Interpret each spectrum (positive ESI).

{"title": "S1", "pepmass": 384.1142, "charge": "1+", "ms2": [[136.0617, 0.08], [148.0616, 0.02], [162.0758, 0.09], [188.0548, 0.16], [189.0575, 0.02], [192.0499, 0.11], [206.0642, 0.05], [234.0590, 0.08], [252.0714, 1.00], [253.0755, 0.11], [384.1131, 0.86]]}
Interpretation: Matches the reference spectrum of S-N6-succinyladenosine. Formula C14H17N5O8, ion [M+H]+, structure O=C(O)CC(Nc1ncnc2c1ncn2C1OC(CO)C(O)C1O)C(=O)O. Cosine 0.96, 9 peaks. It comes off at 3.2 min.
Fragment ions: 136.0617 C5H6N5+ protonated adenine; 148.0616 C6H6N5+; 206.0642 C7H12NO6+; 234.0590 C8H12NO7+; 252.0714 C9H10N5O4+; 384.1131 C14H18N5O8+ (precursor)

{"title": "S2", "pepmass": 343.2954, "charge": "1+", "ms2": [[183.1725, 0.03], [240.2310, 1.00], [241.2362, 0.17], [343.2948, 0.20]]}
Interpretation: Composition C19H39N2O3+; not identified further. Likely class: Carboxylic acids and derivatives. It comes off at 6.7 min.
Fragment ions: 240.2310 C15H30NO+; 343.2948 C19H39N2O3+ (precursor)

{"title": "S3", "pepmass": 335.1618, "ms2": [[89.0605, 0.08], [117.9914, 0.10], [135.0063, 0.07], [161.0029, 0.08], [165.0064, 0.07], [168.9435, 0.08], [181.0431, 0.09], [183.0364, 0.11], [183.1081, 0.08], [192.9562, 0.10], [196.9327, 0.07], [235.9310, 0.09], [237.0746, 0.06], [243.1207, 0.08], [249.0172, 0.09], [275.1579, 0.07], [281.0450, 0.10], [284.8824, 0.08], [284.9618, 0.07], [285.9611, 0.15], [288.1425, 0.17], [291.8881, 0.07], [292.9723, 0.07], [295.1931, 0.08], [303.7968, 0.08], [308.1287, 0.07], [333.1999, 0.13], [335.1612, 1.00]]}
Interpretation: Unknown. It comes off at 7.7 min.

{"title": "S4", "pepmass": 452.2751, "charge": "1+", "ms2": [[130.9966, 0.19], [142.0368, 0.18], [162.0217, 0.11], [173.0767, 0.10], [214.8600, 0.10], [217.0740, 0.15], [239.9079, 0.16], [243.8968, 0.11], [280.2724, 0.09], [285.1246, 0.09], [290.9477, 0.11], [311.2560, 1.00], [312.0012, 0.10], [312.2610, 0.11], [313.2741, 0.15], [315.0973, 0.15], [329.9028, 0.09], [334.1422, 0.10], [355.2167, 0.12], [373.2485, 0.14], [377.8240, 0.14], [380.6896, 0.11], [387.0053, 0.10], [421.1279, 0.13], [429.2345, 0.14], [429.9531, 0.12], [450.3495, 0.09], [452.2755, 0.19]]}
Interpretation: [M+H]+ of LPE 16:1, C21H42NO7P (rule-based lipid annotation). The chain is known only by its carbons and double bonds. It comes off at 7.7 min.
Fragment ions: 311.2560 C19H35O3+; 313.2741 C19H37O3+; 373.2485 C20H38O4P+ loss of CH5NO3; 452.2755 C21H43NO7P+ (precursor)

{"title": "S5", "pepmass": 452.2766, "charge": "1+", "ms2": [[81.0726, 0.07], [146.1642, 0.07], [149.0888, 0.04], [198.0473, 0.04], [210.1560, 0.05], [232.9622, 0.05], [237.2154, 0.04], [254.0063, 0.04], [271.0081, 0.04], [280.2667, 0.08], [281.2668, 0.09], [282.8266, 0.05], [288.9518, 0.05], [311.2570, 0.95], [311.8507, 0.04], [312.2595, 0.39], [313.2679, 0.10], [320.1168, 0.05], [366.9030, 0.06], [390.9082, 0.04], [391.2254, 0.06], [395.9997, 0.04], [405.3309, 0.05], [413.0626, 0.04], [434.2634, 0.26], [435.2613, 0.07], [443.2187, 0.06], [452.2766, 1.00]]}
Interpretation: [M+H]+ of LPE 16:1, C21H42NO7P (rule-based lipid annotation). It comes off at 7.8 min.
Fragment ions: 311.2570 C19H35O3+; 391.2254 C19H36O6P+ loss of C2H7NO; 434.2634 C21H41NO6P+ loss of H2O; 452.2766 C21H43NO7P+ (precursor)

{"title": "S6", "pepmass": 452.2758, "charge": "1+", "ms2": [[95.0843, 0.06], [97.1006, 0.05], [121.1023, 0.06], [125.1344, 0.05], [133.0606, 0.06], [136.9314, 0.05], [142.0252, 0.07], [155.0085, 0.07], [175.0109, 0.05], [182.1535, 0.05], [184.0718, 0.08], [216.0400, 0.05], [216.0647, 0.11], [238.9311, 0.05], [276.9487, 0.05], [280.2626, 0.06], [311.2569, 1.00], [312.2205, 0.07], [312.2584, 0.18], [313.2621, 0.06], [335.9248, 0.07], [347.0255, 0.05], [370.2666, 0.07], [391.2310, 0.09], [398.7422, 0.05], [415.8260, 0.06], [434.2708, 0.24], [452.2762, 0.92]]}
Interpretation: Composition C21H43NO7P+; not identified further. Likely class: Glycerophospholipids. It comes off at 7.9 min.
Fragment ions: 95.0843 C7H11+; 97.1006 C7H13+; 142.0252 C2H9NO4P+; 182.1535 C11H20NO+; 184.0718 C5H15NO4P+; 216.0400 C8H11NO4P+; 280.2626 C18H34NO+; 311.2569 C19H35O3+; 452.2762 C21H43NO7P+ (precursor)

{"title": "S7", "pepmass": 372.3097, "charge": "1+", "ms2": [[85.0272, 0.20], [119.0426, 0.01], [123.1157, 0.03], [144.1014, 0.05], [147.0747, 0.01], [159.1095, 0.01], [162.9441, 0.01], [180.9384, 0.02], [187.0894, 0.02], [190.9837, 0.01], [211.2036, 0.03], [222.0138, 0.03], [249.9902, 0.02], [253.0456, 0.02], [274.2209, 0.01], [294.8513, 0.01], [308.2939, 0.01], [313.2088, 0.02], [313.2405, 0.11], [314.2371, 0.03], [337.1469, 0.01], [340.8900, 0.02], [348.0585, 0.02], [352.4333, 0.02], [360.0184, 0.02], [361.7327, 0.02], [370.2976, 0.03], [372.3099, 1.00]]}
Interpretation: Composition C21H42NO4+; not identified further. It comes off at 8.0 min.
Fragment ions: 85.0272 C4H5O2+; 123.1157 C9H15+; 144.1014 C7H14NO2+; 211.2036 C14H27O+; 308.2939 C20H38NO+ loss of CH2O2 + H2O; 372.3099 C21H42NO4+ (precursor)

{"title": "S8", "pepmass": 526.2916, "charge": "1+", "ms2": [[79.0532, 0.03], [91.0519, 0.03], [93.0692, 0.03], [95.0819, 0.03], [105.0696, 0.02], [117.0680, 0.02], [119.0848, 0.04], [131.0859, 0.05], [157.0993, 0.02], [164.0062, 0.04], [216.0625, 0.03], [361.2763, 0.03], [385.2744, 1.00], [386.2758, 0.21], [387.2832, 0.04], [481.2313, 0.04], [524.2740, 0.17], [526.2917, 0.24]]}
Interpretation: Lipid: LPE 22:6 (C27H44NO7P, [M+H]+). Double-bond position and branching are not determined. It comes off at 8.0 min.
Fragment ions: 119.0848 C9H11+; 131.0859 C10H11+; 385.2744 C25H37O3+; 526.2917 C27H45NO7P+ (precursor)

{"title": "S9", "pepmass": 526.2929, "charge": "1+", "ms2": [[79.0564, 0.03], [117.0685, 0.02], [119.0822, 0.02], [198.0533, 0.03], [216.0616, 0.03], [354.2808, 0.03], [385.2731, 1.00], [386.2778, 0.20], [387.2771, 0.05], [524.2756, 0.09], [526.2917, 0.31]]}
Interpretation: LPE 22:6, C27H44NO7P, [M+H]+; lysophosphatidylethanolamine by its class-specific fragments. It comes off at 8.1 min.
Fragment ions: 385.2731 C25H37O3+; 526.2917 C27H45NO7P+ (precursor)

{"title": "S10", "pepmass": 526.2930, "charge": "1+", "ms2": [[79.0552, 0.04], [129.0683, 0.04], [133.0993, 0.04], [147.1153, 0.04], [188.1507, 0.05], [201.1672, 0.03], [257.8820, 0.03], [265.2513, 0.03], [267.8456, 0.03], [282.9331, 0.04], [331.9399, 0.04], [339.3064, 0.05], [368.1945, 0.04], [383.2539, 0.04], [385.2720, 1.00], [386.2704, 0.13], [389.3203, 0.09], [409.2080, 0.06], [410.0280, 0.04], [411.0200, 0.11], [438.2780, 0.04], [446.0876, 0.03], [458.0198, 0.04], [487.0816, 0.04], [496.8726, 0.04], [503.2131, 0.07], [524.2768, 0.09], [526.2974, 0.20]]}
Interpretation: Lipid: LPE 22:6 (C27H44NO7P, [M+H]+). The chain is known only by its carbons and double bonds. It comes off at 8.1 min.
Fragment ions: 129.0683 C10H9+; 385.2720 C25H37O3+; 438.2780 C24H41NO4P+ loss of C3H4O3

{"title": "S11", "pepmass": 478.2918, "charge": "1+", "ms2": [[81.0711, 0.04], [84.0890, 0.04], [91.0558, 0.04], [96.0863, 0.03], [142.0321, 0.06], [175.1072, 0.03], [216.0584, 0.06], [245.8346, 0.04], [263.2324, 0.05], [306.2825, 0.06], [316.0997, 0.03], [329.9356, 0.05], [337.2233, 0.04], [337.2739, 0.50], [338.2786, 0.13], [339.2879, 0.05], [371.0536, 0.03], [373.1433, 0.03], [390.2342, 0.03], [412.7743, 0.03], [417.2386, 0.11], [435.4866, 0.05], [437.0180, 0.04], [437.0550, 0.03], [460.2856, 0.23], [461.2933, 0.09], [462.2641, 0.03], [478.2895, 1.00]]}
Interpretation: [M+H]+ of LPE 18:2, C23H44NO7P (rule-based lipid annotation). Double-bond position and branching are not determined. It comes off at 8.1 min.
Fragment ions: 337.2739 C21H37O3+; 339.2879 C21H39O3+; 417.2386 C21H38O6P+ loss of C2H7NO; 478.2895 C23H45NO7P+ (precursor)

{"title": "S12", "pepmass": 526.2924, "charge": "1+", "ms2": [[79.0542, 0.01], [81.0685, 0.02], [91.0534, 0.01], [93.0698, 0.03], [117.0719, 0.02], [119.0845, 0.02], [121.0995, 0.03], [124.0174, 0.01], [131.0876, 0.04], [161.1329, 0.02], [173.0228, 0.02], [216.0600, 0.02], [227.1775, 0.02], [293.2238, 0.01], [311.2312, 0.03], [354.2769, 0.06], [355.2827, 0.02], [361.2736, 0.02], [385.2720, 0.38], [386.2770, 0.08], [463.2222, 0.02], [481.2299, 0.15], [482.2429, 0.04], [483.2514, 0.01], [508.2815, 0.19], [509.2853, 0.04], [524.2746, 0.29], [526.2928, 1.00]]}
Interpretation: Fragments are those of a lysophosphatidylethanolamine. Mass fits LPE 22:6, C27H44NO7P, as [M+H]+. The chain is known only by its carbons and double bonds. It comes off at 8.2 min.
Fragment ions: 81.0685 C6H9+; 93.0698 C7H9+; 119.0845 C9H11+; 161.1329 C12H17+; 311.2312 C15H36O4P+; 361.2736 C23H37O3+; 385.2720 C25H37O3+; 463.2222 C25H36O6P+ loss of C2H9NO; 481.2299 C25H38O7P+ loss of C2H7N; 508.2815 C27H43NO6P+ loss of H2O; 526.2928 C27H45NO7P+ (precursor)

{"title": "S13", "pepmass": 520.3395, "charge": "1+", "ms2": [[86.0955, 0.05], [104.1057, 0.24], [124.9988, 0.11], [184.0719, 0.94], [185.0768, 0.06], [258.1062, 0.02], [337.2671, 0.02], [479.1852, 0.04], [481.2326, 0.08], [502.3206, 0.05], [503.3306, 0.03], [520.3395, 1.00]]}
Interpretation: lysophosphatidylcholine; LPC 18:2; C26H50NO7P; [M+H]+. The chain is known only by its carbons and double bonds. It comes off at 8.2 min.
Fragment ions: 86.0955 C5H12N+; 104.1057 C5H14NO+; 124.9988 C2H6O4P+; 184.0719 C5H15NO4P+; 520.3395 C26H51NO7P+ (precursor)

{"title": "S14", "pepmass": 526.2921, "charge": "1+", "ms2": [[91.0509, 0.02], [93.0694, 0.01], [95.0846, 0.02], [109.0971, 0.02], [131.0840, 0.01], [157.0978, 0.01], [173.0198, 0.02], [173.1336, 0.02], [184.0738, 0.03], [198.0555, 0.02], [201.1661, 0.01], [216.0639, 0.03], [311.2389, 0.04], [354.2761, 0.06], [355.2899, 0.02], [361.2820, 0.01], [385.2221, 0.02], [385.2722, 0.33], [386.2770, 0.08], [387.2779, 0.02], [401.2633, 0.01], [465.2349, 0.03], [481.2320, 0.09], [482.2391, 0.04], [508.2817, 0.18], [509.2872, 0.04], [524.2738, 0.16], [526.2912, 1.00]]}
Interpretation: Composition C27H45NO7P+; not identified further. Likely class: Glycerophospholipids. It comes off at 8.2 min.
Fragment ions: 93.0694 C7H9+; 95.0846 C7H11+; 173.0198 C3H10O6P+; 198.0555 C12H8NO2+; 216.0639 C12H10NO3+; 385.2722 C25H37O3+; 465.2349 C25H38O6P+ loss of C2H7NO; 481.2320 C25H38O7P+ loss of C2H7N; 482.2391 C25H39O7P+•; 508.2817 C27H43NO6P+ loss of H2O; 526.2912 C27H45NO7P+ (precursor)

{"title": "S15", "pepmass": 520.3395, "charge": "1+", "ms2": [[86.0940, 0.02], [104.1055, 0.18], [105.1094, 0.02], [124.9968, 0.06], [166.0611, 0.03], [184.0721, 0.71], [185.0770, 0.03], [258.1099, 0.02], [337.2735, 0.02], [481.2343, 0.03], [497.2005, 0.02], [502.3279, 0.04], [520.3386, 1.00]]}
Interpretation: lysophosphatidylcholine; LPC 18:2; C26H50NO7P; [M+H]+. It comes off at 8.2 min.
Fragment ions: 104.1055 C5H14NO+; 166.0611 C5H13NO3P+; 184.0721 C5H15NO4P+; 502.3279 C26H49NO6P+ loss of H2O; 520.3386 C26H51NO7P+ (precursor)

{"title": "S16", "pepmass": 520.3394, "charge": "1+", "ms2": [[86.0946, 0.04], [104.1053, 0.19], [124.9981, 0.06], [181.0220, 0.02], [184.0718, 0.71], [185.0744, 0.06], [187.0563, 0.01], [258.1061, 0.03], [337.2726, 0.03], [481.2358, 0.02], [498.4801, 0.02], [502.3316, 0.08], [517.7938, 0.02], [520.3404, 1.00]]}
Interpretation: lysophosphatidylcholine; LPC 18:2; C26H50NO7P; [M+H]+. It comes off at 8.2 min.
Fragment ions: 184.0718 C5H15NO4P+; 337.2726 C21H37O3+; 520.3404 C26H51NO7P+ (precursor)

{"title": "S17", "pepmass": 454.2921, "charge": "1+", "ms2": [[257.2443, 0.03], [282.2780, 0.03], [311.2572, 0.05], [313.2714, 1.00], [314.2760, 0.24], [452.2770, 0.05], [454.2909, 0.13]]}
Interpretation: Fragments are those of a lysophosphatidylethanolamine. Mass fits LPE 16:0, C21H44NO7P, as [M+H]+. Branching and the place of the chain on the backbone are not determined. It comes off at 8.2 min.
Fragment ions: 311.2572 C19H35O3+; 313.2714 C19H37O3+; 454.2909 C21H45NO7P+ (precursor)

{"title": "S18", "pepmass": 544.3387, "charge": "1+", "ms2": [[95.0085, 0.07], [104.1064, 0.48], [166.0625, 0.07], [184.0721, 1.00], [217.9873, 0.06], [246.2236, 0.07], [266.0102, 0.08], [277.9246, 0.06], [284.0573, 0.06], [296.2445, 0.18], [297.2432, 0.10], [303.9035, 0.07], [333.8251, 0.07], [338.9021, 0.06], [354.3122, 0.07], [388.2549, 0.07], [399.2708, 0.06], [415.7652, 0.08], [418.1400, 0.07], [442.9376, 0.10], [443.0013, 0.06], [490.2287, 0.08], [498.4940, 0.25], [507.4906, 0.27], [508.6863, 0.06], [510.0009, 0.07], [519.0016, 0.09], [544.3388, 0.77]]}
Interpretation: [M+H]+ of LPC 20:4, C28H50NO7P (rule-based lipid annotation). Double-bond position and branching are not determined. It comes off at 8.2 min.
Fragment ions: 104.1064 C5H14NO+; 166.0625 C5H13NO3P+; 184.0721 C5H15NO4P+; 354.3122 C25H40N+; 544.3388 C28H51NO7P+ (precursor)

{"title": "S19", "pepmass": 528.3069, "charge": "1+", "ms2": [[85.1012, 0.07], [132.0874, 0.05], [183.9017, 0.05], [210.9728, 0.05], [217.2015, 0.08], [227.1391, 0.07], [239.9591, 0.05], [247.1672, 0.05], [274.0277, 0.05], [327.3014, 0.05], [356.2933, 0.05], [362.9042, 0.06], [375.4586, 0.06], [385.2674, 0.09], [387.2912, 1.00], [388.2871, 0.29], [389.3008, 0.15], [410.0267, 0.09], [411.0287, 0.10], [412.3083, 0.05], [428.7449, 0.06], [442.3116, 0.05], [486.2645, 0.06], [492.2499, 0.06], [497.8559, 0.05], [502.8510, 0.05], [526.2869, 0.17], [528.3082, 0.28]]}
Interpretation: LPE 22:5, C27H46NO7P, [M+H]+; lysophosphatidylethanolamine by its class-specific fragments. Double-bond position and branching are not determined. It comes off at 8.3 min.
Fragment ions: 85.1012 C6H13+; 227.1391 C9H24O4P+; 247.1672 C16H23O2+; 327.3014 C24H39+; 356.2933 C24H38NO+; 385.2674 C18H42O6P+; 389.3008 C25H41O3+; 528.3082 C27H47NO7P+ (precursor)

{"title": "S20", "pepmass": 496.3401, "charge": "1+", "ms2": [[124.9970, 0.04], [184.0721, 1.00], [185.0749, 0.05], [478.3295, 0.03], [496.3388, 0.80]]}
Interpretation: Composition C24H51NO7P+; not identified further. It comes off at 8.3 min.
Fragment ions: 184.0721 C5H15NO4P+; 496.3388 C24H51NO7P+ (precursor)

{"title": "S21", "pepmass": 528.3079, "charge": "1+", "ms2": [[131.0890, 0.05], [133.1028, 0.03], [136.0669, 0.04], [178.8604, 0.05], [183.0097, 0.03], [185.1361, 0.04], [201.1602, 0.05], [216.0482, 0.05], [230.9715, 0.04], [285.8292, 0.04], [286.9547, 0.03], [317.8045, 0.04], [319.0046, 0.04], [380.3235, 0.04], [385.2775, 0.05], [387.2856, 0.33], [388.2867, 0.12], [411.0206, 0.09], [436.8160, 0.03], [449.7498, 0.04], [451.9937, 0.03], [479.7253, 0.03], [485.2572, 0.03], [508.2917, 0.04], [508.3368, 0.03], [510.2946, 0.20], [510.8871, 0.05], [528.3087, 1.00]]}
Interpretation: Level 3: LPE 22:5 | C27H46NO7P | [M+H]+. It comes off at 8.3 min.
Fragment ions: 387.2856 C25H39O3+; 510.2946 C27H45NO6P+ loss of H2O; 528.3087 C27H47NO7P+ (precursor)

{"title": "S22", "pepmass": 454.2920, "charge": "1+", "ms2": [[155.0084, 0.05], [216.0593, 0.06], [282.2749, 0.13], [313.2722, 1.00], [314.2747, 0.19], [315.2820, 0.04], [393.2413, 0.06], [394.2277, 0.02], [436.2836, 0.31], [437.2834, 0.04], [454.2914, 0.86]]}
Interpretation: lysophosphatidylethanolamine; LPE 16:0; C21H44NO7P; [M+H]+. It comes off at 8.4 min.
Fragment ions: 313.2722 C19H37O3+; 454.2914 C21H45NO7P+ (precursor)

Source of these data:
Organism: Mus musculus
MS platform: Bruker impact HD (Q-TOF)
Time: embryonic day 15.5
Project: Maternal and fetal metabolites during MIA (mosue) E15.5
Repository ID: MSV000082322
